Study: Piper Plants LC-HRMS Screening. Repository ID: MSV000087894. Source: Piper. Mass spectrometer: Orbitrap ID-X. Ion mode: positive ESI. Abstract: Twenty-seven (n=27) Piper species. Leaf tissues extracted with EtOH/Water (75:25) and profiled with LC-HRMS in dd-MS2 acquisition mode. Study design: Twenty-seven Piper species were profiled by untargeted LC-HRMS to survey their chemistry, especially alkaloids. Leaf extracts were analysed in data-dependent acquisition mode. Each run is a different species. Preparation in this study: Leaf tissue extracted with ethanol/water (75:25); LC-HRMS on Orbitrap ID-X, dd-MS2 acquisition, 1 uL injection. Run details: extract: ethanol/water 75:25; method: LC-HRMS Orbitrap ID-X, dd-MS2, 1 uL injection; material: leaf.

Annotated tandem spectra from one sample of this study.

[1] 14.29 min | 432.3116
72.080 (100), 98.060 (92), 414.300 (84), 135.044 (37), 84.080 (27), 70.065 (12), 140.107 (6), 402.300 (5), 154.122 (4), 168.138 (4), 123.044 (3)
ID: Ion formula C26H42NO4+; adduct and structure open. Class: Benzodioxoles. Confidence 1.00.
Assigned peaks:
- 414.300: C26H40NO3+ loss of H2O
- 402.300: C25H40NO3+ loss of CH2O
- 154.122: C9H16NO+
- 140.107: C8H14NO+
- 135.044: C8H7O2+
- 98.060: C5H8NO+
- 84.080: C5H10N+
- 72.080: C4H10N+
- 70.065: C4H8N+

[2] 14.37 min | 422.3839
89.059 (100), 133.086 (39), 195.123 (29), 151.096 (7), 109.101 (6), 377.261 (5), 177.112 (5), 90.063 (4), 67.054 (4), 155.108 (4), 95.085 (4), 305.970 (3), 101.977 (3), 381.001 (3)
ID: C23H52NO5+; most likely C23H48O5 as [M+NH4]+. No structure assigned. Confidence 0.93.
Chance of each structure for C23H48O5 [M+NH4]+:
- 2-[2-[2-(2-pentadecoxyethoxy)ethoxy]ethoxy]ethanol, CCCCCCCCCCCCCCCOCCOCCOCCOCCO, p=0.52
- other, p=0.48
Assigned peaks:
- 195.123: C8H19O5+
- 151.096: C6H15O4+
- 109.101: C8H13+
- 67.054: C5H7+

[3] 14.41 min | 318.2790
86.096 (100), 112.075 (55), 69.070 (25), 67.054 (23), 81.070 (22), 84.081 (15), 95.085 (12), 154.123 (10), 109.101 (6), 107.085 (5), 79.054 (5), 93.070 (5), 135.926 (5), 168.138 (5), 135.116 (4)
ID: Ion formula C21H36NO+; adduct and structure open. Class: Piperidines. Confidence 1.00.
Assigned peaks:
- 168.138: C10H18NO+
- 154.123: C9H16NO+
- 135.116: C10H15+
- 112.075: C6H10NO+
- 109.101: C8H13+
- 107.085: C8H11+
- 95.085: C7H11+
- 93.070: C7H9+
- 86.096: C5H12N+
- 84.081: C5H10N+
- 81.070: C6H9+
- 79.054: C6H7+
- 69.070: C5H9+
- 67.054: C5H7+

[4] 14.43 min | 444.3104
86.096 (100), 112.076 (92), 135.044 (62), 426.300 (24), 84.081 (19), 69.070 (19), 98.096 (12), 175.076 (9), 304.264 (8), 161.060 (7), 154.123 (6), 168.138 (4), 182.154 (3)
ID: Ion formula C27H42NO4+; adduct and structure open. Confidence 1.00.
Assigned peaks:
- 426.300: C27H40NO3+ loss of H2O
- 304.264: C20H34NO+
- 175.076: C11H11O2+
- 161.060: C10H9O2+
- 154.123: C9H16NO+
- 135.044: C8H7O2+
- 112.076: C6H10NO+
- 98.096: C6H12N+
- 86.096: C5H12N+
- 84.081: C5H10N+
- 69.070: C5H9+

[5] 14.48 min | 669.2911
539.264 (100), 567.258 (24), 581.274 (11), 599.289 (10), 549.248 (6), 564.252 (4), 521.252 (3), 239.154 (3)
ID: Unknown.

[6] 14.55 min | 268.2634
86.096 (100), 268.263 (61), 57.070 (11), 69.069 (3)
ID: Ion formula C17H34NO+; adduct and structure open. Confidence 0.91.
Assigned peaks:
- 268.263: precursor
- 86.096: C5H12N+
- 57.070: C4H9+

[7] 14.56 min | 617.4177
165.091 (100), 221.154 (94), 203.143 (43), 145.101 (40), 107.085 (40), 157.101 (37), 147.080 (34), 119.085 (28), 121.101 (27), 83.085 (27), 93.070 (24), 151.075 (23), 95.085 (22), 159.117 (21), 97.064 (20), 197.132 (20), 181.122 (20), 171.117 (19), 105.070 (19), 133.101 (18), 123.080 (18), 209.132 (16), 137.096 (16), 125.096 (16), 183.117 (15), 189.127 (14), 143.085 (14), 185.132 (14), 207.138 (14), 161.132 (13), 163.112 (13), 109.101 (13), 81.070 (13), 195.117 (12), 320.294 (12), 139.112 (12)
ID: Tentative composition C40H57O5+. Confidence 0.88.
Assigned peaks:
- 221.154: C14H21O2+
- 209.132: C16H17+
- 207.138: C13H19O2+
- 203.143: C14H19O+
- 197.132: C15H17+
- 195.117: C15H15+
- 189.127: C13H17O+
- 185.132: C14H17+
- 183.117: C14H15+
- 181.122: C11H17O2+
- 171.117: C13H15+
- 165.091: C10H13O2+
- 163.112: C11H15O+
- 161.132: C12H17+
- 159.117: C12H15+
- 157.101: C12H13+
- 151.075: C9H11O2+
- 147.080: C10H11O+
- 145.101: C11H13+
- 143.085: C11H11+
- 139.112: C9H15O+
- 137.096: C9H13O+
- 133.101: C10H13+
- 125.096: C8H13O+
- 123.080: C8H11O+
- 121.101: C9H13+
- 119.085: C9H11+
- 109.101: C8H13+
- 107.085: C8H11+
- 105.070: C8H9+
- 97.064: C6H9O+
- 95.085: C7H11+
- 93.070: C7H9+
- 83.085: C6H11+
- 81.070: C6H9+

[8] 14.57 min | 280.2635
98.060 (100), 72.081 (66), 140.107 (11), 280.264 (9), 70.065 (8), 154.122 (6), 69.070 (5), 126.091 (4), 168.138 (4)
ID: Ion formula C18H34NO+; adduct and structure open. Class: Pyrrolidines. Confidence 1.00.
Assigned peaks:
- 280.264: precursor
- 154.122: C9H16NO+
- 140.107: C8H14NO+
- 98.060: C5H8NO+
- 72.081: C4H10N+
- 70.065: C4H8N+
- 69.070: C5H9+

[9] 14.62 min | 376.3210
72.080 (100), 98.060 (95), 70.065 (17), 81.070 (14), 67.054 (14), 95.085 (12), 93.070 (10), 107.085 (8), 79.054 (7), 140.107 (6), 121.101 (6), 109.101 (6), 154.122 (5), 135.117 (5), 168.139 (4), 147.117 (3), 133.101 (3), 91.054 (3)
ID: Ion formula C24H42NO2+; adduct and structure open. Confidence 0.99.
Assigned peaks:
- 168.139: C10H18NO+
- 154.122: C9H16NO+
- 140.107: C8H14NO+
- 135.117: C10H15+
- 121.101: C9H13+
- 109.101: C8H13+
- 107.085: C8H11+
- 98.060: C5H8NO+
- 95.085: C7H11+
- 93.070: C7H9+
- 81.070: C6H9+
- 79.054: C6H7+
- 72.080: C4H10N+
- 70.065: C4H8N+
- 67.054: C5H7+

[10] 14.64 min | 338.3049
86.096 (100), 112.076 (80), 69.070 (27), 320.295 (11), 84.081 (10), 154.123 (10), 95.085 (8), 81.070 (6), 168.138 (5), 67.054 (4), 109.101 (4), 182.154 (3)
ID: Ion formula C21H40NO2+; adduct and structure open. Confidence 1.00.
Assigned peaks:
- 320.295: C21H38NO+ loss of H2O
- 168.138: C10H18NO+
- 154.123: C9H16NO+
- 112.076: C6H10NO+
- 95.085: C7H11+
- 86.096: C5H12N+
- 84.081: C5H10N+
- 81.070: C6H9+
- 69.070: C5H9+
- 67.054: C5H7+

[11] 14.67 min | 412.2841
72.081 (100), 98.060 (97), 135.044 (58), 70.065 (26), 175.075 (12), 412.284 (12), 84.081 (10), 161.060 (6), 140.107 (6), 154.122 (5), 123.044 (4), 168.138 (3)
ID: Ion formula C26H38NO3+; adduct and structure open. Confidence 1.00.
Assigned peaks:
- 412.284: precursor
- 175.075: C11H11O2+
- 161.060: C10H9O2+
- 154.122: C9H16NO+
- 140.107: C8H14NO+
- 135.044: C8H7O2+
- 98.060: C5H8NO+
- 84.081: C5H10N+
- 72.081: C4H10N+
- 70.065: C4H8N+

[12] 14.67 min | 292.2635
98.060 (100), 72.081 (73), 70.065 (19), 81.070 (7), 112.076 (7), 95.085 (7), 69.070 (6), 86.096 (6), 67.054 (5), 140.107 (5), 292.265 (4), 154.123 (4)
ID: Ion formula C19H34NO+; adduct and structure open. Confidence 1.00.
Assigned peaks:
- 292.265: precursor
- 140.107: C8H14NO+
- 112.076: C6H10NO+
- 98.060: C5H8NO+
- 95.085: C7H11+
- 86.096: C5H12N+
- 81.070: C6H9+
- 72.081: C4H10N+
- 70.065: C4H8N+
- 69.070: C5H9+
- 67.054: C5H7+

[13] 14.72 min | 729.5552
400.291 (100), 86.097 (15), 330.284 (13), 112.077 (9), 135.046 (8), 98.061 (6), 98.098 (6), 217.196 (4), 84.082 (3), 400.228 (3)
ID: No annotation.

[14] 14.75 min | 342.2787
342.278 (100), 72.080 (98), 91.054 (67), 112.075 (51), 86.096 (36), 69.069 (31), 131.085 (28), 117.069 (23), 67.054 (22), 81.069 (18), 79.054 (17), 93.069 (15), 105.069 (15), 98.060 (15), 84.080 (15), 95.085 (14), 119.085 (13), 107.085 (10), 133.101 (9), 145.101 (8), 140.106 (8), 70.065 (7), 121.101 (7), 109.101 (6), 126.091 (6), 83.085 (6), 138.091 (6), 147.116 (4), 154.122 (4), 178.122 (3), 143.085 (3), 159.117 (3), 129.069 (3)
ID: Ion formula C23H36NO+; adduct and structure open. Confidence 0.99.
Assigned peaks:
- 342.278: precursor
- 147.116: C11H15+
- 145.101: C11H13+
- 140.106: C8H14NO+
- 138.091: C8H12NO+
- 133.101: C10H13+
- 131.085: C10H11+
- 126.091: C7H12NO+
- 121.101: C9H13+
- 119.085: C9H11+
- 117.069: C9H9+
- 112.075: C6H10NO+
- 109.101: C8H13+
- 107.085: C8H11+
- 105.069: C8H9+
- 98.060: C5H8NO+
- 95.085: C7H11+
- 93.069: C7H9+
- 91.054: C7H7+
- 86.096: C5H12N+
- 84.080: C5H10N+
- 83.085: C6H11+
- 81.069: C6H9+
- 79.054: C6H7+
- 72.080: C4H10N+
- 70.065: C4H8N+
- 69.069: C5H9+
- 67.054: C5H7+

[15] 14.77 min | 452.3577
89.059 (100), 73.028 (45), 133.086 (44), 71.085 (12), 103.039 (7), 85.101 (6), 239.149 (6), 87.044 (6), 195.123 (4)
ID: C23H50NO7+; most likely C23H46O7 as [M+NH4]+. No structure assigned. Confidence 0.92.
Chance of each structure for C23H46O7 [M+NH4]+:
- C=CCCCCCCCCCOCCOCCOCCOCCOCCOCCO, p=0.09
- CCCCCCCCCCCCC(=O)OCCOCCOCCOCCOCCO (in silico), p=0.05
- other, p=0.86
Assigned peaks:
- 133.086: C6H13O3+
- 103.039: C4H7O3+
- 89.059: C4H9O2+
- 87.044: C4H7O2+
- 85.101: C6H13+
- 73.028: C3H5O2+
- 71.085: C5H11+

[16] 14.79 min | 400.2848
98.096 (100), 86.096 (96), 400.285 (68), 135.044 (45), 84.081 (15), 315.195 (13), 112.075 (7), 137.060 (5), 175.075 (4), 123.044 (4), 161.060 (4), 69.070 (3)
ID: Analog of piperettine (O=C(CCCCC=Cc1ccc2c(c1)OCO2)N1CCCCC1); mass difference +84.0939, +C6H12. 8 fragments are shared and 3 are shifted. So [M+H]+ of C25H37NO3. The link is tentative.
Assigned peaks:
- 400.285: precursor
- 315.195: C20H27O3+ loss of C5H11N
- 137.060: C8H9O2+
- 135.044: C8H7O2+
- 112.075: C6H10NO+
- 98.096: C6H12N+
- 86.096: C5H12N+
- 84.081: C5H10N+

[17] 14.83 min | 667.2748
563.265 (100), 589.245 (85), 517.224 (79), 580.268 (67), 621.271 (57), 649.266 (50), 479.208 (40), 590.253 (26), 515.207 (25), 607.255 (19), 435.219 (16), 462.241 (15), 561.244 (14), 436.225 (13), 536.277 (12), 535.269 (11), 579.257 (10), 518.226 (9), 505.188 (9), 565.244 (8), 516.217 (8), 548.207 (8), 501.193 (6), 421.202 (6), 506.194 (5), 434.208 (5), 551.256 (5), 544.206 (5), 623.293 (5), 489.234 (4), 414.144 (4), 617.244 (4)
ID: C37H39N4O8+; most likely C37H38N4O8 as [M+H]+. No structure assigned. Confidence 0.92.
Chance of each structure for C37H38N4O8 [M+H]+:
- C=CC1=C(C)C2=NC1=CC1=NC(=C(CC)C1=CO)C=C1N=C3C(=C1C)C(=O)OC(O)(C(=O)OC)C3=C1NC(=C2)C(C)C1CCC(=O)OCC, p=0.17
- other, p=0.83
Assigned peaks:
- 649.266: C37H37N4O7+ loss of H2O
- 621.271: C36H37N4O6+ loss of CH2O2
- 607.255: C35H35N4O6+ loss of C2H4O2
- 580.268: C36H38NO6+ loss of CHN3O2
- 579.257: C34H35N4O5+ loss of C3H4O3
- 565.244: C33H33N4O5+
- 561.244: C31H35N3O7+•
- 548.207: C34H30NO6+
- 544.206: C30H30N3O7+
- 516.217: C34H30NO4+
- 506.194: C32H28NO5+
- 505.188: C35H25N2O2+
- 462.241: C32H32NO2+
- 436.225: C30H30NO2+
- 435.219: C30H29NO2+•

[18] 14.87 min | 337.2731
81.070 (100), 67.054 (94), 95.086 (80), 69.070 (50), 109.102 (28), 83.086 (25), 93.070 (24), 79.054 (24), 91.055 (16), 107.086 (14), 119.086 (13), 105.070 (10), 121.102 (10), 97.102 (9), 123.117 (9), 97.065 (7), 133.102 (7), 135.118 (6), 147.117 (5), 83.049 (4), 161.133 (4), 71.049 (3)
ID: [M+H-H2O]+ of MG 18:2, C21H38O4. Confidence 0.90.
Assigned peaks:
- 147.117: C11H15+
- 123.117: C9H15+
- 121.102: C9H13+
- 119.086: C9H11+
- 109.102: C8H13+
- 107.086: C8H11+
- 105.070: C8H9+
- 97.102: C7H13+
- 97.065: C6H9O+
- 95.086: C7H11+
- 93.070: C7H9+
- 91.055: C7H7+
- 83.086: C6H11+
- 81.070: C6H9+
- 79.054: C6H7+
- 69.070: C5H9+
- 67.054: C5H7+
